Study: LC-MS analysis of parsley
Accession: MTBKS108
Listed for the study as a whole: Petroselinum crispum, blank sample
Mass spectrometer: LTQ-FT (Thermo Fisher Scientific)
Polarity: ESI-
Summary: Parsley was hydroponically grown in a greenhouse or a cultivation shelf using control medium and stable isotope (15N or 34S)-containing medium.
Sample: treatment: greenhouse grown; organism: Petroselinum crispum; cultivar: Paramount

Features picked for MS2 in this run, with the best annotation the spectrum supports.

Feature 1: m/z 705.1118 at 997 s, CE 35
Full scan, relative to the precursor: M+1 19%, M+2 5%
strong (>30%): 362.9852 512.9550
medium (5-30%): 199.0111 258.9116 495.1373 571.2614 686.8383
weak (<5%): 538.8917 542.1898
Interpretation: Precursor ion composition C28H32BrF2N2O12-; no structure assigned.
Annotated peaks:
- 512.9550 C18H12BrNO12-•

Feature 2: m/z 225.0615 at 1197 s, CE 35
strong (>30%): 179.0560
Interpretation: Ion formula C7H13O8-; adduct and structure open. Confidence 1.00.
Annotated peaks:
- 179.0560 C6H11O6- (loss of CH2O2)

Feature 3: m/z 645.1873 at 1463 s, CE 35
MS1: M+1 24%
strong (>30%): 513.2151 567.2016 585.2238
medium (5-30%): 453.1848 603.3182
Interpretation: Formula C32H33F3N2O7S ([M-H]-), rings plus double bonds: 16. No structure assigned.
Annotated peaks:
- 567.2016 C32H30F3O6- (loss of H2N2OS)
- 585.2238 C31H32F3N2O6- (loss of COS)

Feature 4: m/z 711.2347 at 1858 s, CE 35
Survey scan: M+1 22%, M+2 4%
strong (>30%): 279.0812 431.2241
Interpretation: C29H43O20- fits the precursor and fragments; [M-H]- of C29H44O20. Structure not assigned.
Annotated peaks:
- 279.0812 C21H11O-

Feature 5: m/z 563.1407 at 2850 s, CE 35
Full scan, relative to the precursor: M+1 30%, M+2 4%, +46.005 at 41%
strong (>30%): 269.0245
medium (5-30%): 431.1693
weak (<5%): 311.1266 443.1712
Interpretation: Ion formula C26H27O14-; adduct and structure open. Confidence 0.91.
Annotated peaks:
- 431.1693 C23H27O8-

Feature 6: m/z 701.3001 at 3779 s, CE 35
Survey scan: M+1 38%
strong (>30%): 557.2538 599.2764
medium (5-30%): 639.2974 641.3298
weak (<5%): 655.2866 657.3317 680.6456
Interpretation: Level 4: C39H44F2N4O4S | [M-H]-.
Annotated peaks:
- 639.2974 C38H41F2N4OS- (loss of CH2O3)
- 641.3298 C38H43F2N4O3- (loss of COS)

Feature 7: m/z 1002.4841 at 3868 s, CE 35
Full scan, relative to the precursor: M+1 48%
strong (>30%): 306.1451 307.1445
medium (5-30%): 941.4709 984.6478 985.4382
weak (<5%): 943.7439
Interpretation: Unknown.

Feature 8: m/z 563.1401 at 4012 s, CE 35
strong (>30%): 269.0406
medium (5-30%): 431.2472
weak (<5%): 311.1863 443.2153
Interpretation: Likely formula C26H28O14 ([M-H]-, ion C26H27O14-). Confidence 0.94.
Candidates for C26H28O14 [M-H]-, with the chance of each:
- Apiin, O=c1cc(-c2ccc(O)cc2)oc2cc(OC3OC(CO)C(O)C(O)C3OC3OCC(O)(CO)C3O)cc(O)c12 29%
- O=c1cc(-c2ccc(O)cc2)oc2cc(OC3OC(CO)C(OC4OCC(O)(CO)C4O)C(O)C3O)cc(O)c12 7%
- O=c1cc(-c2ccc(OC3OC(CO)C(OC4OC(CO)C(O)C4O)C(O)C3O)cc2)oc2cc(O)cc(O)c12 5%
- lucidin 3-O-beta-primveroside, O=C1c2ccccc2C(=O)c2c1cc(OC1OC(COC3OCC(O)C(O)C3O)C(O)C(O)C1O)c(CO)c2O 5%
- O=c1cc(-c2ccc(O)cc2)oc2cc(OC3OC(CO)C(O)C(O)C3OC3OCC(O)C(O)C3O)cc(O)c12 4%
- not listed 50%

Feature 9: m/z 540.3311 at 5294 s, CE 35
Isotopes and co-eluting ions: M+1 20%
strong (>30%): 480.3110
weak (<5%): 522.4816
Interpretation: Ion formula C25H51NO9P-; adduct and structure open. Confidence 0.90.
Annotated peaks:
- 480.3110 C23H47NO7P- (loss of C2H4O2)

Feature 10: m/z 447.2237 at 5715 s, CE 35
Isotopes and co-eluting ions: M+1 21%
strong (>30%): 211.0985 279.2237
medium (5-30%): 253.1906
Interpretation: Ion formula C21H35O10-; adduct and structure open. Confidence 0.96.
Annotated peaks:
- 211.0985 C11H15O4-

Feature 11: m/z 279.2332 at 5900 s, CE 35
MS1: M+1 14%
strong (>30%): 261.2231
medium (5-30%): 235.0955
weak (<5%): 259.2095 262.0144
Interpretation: Ion formula C18H31O2-; adduct and structure open. Confidence 0.93.
Annotated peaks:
- 261.2231 C18H29O- (loss of H2O)
